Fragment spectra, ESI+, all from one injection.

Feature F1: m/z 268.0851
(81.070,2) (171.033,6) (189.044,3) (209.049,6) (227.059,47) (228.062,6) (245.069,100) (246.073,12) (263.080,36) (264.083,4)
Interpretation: Unknown. Retention time: 2.7 min.

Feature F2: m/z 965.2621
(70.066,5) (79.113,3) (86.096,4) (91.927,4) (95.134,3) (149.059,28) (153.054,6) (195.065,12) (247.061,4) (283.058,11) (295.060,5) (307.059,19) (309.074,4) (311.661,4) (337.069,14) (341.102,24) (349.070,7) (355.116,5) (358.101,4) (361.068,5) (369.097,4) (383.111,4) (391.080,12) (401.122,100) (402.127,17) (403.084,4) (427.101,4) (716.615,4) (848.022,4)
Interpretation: No annotation. Retention time: 2.9 min.

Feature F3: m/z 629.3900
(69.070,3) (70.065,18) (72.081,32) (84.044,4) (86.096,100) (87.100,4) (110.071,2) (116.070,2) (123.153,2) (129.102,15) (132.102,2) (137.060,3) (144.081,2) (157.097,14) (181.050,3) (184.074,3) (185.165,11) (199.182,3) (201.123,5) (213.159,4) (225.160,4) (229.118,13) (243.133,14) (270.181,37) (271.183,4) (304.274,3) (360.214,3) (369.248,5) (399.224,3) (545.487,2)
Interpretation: C29H53N6O9+; most likely C29H52N6O9 as [M+H]+. No structure assigned. Retention time: 2.9 min.
Peaks:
  m/z 70.065 C4H8N+
  m/z 72.081 C4H10N+
  m/z 84.044 C4H6NO+
  m/z 86.096 C5H12N+
  m/z 129.102 C6H13N2O+
  m/z 157.097 C7H13N2O2+
  m/z 185.165 C10H21N2O+
  m/z 201.123 C9H17N2O3+
  m/z 225.160 C12H21N2O2+
  m/z 270.181 C13H24N3O3+

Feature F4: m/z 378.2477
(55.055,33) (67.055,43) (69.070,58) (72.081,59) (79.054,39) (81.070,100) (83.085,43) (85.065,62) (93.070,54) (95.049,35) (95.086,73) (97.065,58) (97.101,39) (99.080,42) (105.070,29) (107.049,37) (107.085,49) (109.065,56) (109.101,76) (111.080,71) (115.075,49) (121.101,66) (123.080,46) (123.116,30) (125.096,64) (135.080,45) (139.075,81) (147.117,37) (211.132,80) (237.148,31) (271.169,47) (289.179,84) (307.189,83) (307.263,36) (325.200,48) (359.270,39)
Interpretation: Ion formula C18H36NO7+; adduct and structure open. Retention time: 2.9 min.
Peaks:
  m/z 55.055 C4H7+
  m/z 67.055 C5H7+
  m/z 69.070 C5H9+
  m/z 79.054 C6H7+
  m/z 81.070 C6H9+
  m/z 83.085 C6H11+
  m/z 85.065 C5H9O+
  m/z 93.070 C7H9+
  m/z 95.049 C6H7O+
  m/z 95.086 C7H11+
  m/z 97.065 C6H9O+
  m/z 97.101 C7H13+
  m/z 99.080 C6H11O+
  m/z 105.070 C8H9+
  m/z 107.049 C7H7O+
  m/z 107.085 C8H11+
  m/z 109.065 C7H9O+
  m/z 109.101 C8H13+
  m/z 111.080 C7H11O+
  m/z 115.075 C6H11O2+
  m/z 121.101 C9H13+
  m/z 123.080 C8H11O+
  m/z 123.116 C9H15+
  m/z 125.096 C8H13O+
  m/z 135.080 C9H11O+
  m/z 139.075 C8H11O2+
  m/z 147.117 C11H15+
  m/z 289.179 C18H25O3+ (loss of H11NO4)
  m/z 307.189 C18H27O4+ (loss of H9NO3)
  m/z 325.200 C18H29O5+ (loss of 2 H2O + NH3)

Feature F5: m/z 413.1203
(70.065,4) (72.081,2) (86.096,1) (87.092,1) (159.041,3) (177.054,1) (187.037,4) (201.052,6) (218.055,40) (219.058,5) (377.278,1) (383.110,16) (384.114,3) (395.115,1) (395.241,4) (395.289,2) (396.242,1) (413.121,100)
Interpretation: Ion formula C20H22NaO8+; adduct and structure open. Retention time: 2.9 min.
Peaks:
  m/z 159.041 C8H8NaO2+
  m/z 187.037 C9H8NaO3+
  m/z 201.052 C10H10NaO3+
  m/z 218.055 C10H11NaO4+•
  m/z 383.110 C19H20NaO7+ (loss of CH2O)
  m/z 413.121 C20H22NaO8+ (precursor)

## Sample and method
Source: Mus musculus
Acquired on: Q Exactive
Material: feces
Strain: C57BL/6N
Method: C18 UHPLC, Q Exactive, positive mode
Data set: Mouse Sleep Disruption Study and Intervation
